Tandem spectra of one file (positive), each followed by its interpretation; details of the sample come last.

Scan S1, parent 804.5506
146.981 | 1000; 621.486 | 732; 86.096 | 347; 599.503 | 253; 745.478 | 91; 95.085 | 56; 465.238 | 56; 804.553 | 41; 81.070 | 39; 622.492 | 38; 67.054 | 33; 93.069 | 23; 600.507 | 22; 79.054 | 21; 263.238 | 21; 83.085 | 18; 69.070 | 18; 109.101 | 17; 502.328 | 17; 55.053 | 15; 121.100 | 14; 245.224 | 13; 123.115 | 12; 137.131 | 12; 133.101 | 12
Main product ions: 599.503 C39H67O4+, 146.981 C2H5NaO4P+, 86.096 C5H12N+. Ion C44H80NNaO8P+, likely [M+Na]+ of C44H80NO8P; structure open. Class: Glycerophospholipids. Estimated probability 0.95. It comes off at 15.0 min.

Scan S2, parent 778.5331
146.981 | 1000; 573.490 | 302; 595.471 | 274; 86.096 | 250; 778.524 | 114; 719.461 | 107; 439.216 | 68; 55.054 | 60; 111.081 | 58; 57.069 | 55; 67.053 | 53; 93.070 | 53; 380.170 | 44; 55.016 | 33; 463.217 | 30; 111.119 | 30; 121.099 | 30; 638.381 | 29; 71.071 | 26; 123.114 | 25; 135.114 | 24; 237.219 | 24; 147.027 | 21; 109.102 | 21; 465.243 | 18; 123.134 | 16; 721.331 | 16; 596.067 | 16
Fragment formulas: 719.461 C39H69NaO8P+, 146.981 C2H5NaO4P+, 86.096 C5H12N+, 67.053 C5H7+, 57.069 C4H9+, 55.054 C4H7+. Ion C42H78NNaO8P+, likely [M+Na]+ of C42H78NO8P; structure open. Class: Glycerophospholipids. Estimated probability 0.90. It comes off at 14.8 min.

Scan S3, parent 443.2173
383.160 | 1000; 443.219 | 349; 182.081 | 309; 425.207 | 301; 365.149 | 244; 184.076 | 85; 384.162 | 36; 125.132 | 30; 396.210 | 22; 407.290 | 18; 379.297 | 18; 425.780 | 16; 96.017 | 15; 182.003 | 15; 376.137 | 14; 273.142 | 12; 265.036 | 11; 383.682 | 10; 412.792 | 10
Fragment formulas: 425.207 C24H29N2O5+, 383.160 C21H23N2O5+, 365.149 C21H21N2O4+, 184.076 C12H10NO+, 182.081 C9H12NO3+. The ion is C24H31N2O6+. Estimated probability 0.96. It comes off at 12.6 min.

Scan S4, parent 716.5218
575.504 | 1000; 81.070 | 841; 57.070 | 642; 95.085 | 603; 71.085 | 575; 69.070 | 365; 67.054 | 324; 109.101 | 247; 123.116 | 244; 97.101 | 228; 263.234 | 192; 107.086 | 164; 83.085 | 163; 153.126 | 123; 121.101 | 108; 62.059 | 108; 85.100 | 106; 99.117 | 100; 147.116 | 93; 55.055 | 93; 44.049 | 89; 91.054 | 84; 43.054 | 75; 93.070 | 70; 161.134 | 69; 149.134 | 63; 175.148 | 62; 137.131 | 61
Fragments: 575.504 C37H67O4+, 81.070 C6H9+. Fragments are those of a phosphatidylethanolamine. Mass fits PE 34:2, C39H74NO8P, as [M+H]+. It comes off at 15.2 min.

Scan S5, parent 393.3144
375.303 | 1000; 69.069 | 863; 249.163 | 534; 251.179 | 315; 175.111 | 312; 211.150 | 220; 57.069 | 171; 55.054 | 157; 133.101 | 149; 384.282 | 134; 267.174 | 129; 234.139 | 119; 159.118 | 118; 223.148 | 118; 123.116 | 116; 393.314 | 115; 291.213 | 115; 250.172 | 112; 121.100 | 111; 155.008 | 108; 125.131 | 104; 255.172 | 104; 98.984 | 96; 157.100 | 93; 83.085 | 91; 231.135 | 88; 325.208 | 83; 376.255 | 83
Main product ions: 375.303 C28H39+, 251.179 C19H23+, 249.163 C19H21+, 175.111 C12H15O+, 69.069 C5H9+, 57.069 C4H9+. The ion is C28H41O+. Estimated probability 0.97. It comes off at 13.0 min.

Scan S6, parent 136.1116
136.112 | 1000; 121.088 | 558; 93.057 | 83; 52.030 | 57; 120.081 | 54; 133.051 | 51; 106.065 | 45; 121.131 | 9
Peaks explained: 120.081 C8H10N+, 106.065 C7H8N+. The ion is C9H14N+. Estimated probability 1.00. It comes off at 13.8 min.

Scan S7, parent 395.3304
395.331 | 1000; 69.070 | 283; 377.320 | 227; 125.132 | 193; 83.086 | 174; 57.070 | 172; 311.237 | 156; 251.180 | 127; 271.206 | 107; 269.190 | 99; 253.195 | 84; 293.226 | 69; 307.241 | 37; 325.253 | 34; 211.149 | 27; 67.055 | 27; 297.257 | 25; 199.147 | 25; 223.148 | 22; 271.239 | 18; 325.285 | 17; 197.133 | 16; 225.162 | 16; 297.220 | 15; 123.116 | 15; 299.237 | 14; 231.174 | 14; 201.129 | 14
Peaks explained: 377.320 C28H41+, 125.132 C9H17+, 69.070 C5H9+. The ion is C28H43O+. Class: Steroids and steroid derivatives. Estimated probability 1.00. It comes off at 12.7 min.

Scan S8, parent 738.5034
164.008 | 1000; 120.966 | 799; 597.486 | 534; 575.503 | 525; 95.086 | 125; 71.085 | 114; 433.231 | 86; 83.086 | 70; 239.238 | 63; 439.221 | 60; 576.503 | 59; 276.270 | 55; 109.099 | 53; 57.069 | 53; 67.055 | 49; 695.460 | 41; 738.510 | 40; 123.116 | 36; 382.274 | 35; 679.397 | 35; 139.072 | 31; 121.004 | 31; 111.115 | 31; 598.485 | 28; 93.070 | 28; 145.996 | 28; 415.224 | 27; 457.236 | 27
Main product ions: 575.503 C37H67O4+, 164.008 C2H8NNaO4P+. Ion C39H74NNaO8P+, likely [M+Na]+ of C39H74NO8P; structure open. Class: Glycerophospholipids. Estimated probability 0.93. It comes off at 15.1 min.

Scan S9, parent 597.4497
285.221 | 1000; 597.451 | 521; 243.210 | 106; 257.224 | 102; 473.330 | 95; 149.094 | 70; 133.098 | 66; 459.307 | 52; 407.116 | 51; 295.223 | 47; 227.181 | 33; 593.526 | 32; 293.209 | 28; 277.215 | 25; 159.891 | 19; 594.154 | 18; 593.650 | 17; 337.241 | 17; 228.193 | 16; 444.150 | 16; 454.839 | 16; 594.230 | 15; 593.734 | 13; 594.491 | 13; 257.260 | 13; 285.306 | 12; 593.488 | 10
Fragments: 459.307 C28H43O5+, 285.221 C20H29O+, 243.210 C18H27+. The ion is C38H61O5+. Estimated probability 0.91. It comes off at 13.8 min.

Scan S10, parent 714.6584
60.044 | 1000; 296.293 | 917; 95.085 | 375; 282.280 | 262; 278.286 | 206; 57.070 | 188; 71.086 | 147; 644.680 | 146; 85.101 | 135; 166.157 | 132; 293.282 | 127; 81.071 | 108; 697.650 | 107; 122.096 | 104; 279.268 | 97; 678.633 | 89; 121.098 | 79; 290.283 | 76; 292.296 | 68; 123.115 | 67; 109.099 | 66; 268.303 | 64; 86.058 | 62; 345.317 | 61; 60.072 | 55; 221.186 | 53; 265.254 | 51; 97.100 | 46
Fragment formulas: 296.293 C19H38NO+, 95.085 C7H11+, 60.044 C2H6NO+. Level 4: C43H88NO6+. It comes off at 16.3 min.

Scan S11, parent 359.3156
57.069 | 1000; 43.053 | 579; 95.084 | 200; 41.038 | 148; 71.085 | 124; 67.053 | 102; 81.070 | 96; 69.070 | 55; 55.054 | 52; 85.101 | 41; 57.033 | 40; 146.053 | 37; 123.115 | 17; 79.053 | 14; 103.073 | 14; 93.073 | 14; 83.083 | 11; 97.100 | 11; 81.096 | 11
Assigned ions: 57.069 C4H9+, 43.053 C3H7+. Ion C21H43O4+, likely [M+H]+ of C21H42O4; structure open. Class: Glycerolipids. Estimated probability 0.99. It comes off at 13.5 min.

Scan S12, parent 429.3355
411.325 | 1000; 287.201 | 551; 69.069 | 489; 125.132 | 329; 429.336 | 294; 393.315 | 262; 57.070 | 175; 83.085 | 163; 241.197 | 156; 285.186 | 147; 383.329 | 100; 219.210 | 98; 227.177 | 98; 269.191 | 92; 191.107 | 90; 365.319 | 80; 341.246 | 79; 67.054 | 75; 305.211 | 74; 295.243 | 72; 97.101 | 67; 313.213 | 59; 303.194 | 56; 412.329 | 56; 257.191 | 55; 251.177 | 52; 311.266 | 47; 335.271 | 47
Main product ions: 411.325 C28H43O2+, 287.201 C19H27O2+, 125.132 C9H17+, 69.069 C5H9+. The ion is C28H45O3+. Estimated probability 1.00. It comes off at 13.1 min.

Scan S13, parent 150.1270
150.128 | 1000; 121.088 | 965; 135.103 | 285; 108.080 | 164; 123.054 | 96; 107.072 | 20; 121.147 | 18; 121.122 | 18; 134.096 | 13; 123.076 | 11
The ion is C10H16N+. Estimated probability 1.00. It comes off at 16.0 min.

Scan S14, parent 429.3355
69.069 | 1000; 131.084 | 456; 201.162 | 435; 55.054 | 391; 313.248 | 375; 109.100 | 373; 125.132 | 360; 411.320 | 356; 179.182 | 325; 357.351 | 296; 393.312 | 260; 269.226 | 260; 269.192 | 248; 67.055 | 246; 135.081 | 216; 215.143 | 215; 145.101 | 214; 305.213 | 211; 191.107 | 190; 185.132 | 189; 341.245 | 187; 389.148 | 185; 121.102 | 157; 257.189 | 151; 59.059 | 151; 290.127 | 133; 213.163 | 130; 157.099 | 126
Assigned ions: 131.084 C10H11+, 69.069 C5H9+. The ion is C28H45O3+. Estimated probability 0.99. It comes off at 14.0 min.

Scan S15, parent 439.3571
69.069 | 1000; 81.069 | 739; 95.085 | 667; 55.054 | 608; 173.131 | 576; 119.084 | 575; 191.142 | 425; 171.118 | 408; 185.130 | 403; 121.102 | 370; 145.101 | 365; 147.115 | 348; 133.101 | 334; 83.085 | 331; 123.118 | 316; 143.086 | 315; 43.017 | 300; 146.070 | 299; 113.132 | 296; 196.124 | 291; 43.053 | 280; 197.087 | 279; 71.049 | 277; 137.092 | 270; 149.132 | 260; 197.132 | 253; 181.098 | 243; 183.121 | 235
Main product ions: 95.085 C7H11+, 81.069 C6H9+, 69.069 C5H9+. The ion is C30H47O2+. Estimated probability 0.98. It comes off at 13.6 min.

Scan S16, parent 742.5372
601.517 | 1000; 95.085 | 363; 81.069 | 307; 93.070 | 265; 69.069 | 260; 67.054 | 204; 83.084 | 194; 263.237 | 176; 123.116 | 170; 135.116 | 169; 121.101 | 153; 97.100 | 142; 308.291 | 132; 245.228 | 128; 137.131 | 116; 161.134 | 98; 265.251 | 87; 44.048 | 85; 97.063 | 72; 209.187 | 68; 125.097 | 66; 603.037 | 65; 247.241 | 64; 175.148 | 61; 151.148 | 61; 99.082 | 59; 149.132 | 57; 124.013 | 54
Assigned ions: 601.517 C39H69O4+, 95.085 C7H11+. Lipid: PE 36:3 (C41H76NO8P, [M+H]+). Only the total of carbons and double bonds is known. It comes off at 15.3 min.

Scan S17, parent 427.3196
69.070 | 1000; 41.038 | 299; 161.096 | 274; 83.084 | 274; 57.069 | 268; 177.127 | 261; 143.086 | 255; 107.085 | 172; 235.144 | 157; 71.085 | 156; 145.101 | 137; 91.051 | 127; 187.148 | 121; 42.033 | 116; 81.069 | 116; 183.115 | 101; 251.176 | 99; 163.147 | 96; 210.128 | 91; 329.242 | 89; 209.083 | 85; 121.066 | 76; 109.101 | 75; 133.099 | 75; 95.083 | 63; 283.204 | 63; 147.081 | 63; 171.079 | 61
Fragment formulas: 161.096 C11H13O+, 83.084 C6H11+, 69.070 C5H9+, 41.038 C3H5+. The ion is C28H43O3+. Estimated probability 0.98. It comes off at 13.8 min.

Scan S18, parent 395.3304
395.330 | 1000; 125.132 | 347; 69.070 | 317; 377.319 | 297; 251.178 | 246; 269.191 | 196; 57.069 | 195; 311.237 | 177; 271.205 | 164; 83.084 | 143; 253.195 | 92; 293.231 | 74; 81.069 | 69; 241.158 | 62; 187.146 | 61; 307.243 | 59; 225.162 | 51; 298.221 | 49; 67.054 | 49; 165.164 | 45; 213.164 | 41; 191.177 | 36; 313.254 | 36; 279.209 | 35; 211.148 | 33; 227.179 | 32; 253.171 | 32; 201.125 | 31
The ion is C28H43O+. Class: Steroids and steroid derivatives. Estimated probability 1.00. It comes off at 14.0 min.

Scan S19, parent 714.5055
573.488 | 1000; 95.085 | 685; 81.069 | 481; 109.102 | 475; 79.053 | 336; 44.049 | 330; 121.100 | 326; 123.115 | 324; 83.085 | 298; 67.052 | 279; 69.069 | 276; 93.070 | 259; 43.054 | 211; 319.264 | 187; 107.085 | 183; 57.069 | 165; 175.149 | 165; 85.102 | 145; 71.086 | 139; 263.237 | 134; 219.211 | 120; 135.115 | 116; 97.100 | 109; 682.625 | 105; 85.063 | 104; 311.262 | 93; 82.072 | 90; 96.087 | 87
Fragment formulas: 573.488 C37H65O4+, 121.100 C9H13+, 109.102 C8H13+, 95.085 C7H11+, 81.069 C6H9+, 44.049 C2H6N+. The ion is C39H73NO8P+. Class: Glycerophospholipids. Estimated probability 0.99. It comes off at 14.7 min.

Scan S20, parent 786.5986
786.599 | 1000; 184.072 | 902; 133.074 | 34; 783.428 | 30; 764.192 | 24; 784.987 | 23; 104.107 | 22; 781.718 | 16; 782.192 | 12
Lipid: PC 36:2 (C44H84NO8P, [M+H]+). Only the total of carbons and double bonds is known. It comes off at 15.7 min.

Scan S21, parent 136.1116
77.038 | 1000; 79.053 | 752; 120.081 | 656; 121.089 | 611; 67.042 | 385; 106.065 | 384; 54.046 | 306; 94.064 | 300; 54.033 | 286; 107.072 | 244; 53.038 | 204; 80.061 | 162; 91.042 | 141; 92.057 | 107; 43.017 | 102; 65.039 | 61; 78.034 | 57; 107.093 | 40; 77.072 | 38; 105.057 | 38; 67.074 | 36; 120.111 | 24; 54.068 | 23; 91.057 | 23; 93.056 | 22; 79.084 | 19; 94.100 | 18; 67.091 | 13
The ion is C9H14N+. Estimated probability 1.00. It comes off at 14.7 min.

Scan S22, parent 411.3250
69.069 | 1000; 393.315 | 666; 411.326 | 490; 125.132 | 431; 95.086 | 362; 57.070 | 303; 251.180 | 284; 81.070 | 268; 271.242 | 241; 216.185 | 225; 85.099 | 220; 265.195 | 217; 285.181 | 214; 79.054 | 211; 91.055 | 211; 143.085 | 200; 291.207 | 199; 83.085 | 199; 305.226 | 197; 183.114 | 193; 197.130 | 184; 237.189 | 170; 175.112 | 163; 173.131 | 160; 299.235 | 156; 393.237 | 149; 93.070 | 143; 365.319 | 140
Fragments: 393.315 C28H41O+, 125.132 C9H17+, 95.086 C7H11+, 69.069 C5H9+. The ion is C28H43O2+. Class: Steroids and steroid derivatives. Estimated probability 0.96. It comes off at 12.9 min.

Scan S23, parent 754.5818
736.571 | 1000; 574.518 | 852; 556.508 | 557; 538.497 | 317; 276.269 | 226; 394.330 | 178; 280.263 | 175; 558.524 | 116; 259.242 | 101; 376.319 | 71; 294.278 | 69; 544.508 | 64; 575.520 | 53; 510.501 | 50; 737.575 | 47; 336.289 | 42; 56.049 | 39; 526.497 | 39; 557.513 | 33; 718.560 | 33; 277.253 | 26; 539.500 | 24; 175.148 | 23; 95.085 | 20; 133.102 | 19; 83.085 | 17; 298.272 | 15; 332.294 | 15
Main product ions: 736.571 C43H78NO8+, 574.518 C37H68NO3+. [M+H]+ of HexCer 37:3;O3, C43H79NO9. Estimated probability 0.97. It comes off at 14.9 min.

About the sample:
Species: Aspergillus section Flavi
Instrument: Agilent Quadrupole Time-of-Flight LC/MS
Time: 7 days
Medium: Czapek yeast agar (CYA)
Material: agar culture plugs
Extract: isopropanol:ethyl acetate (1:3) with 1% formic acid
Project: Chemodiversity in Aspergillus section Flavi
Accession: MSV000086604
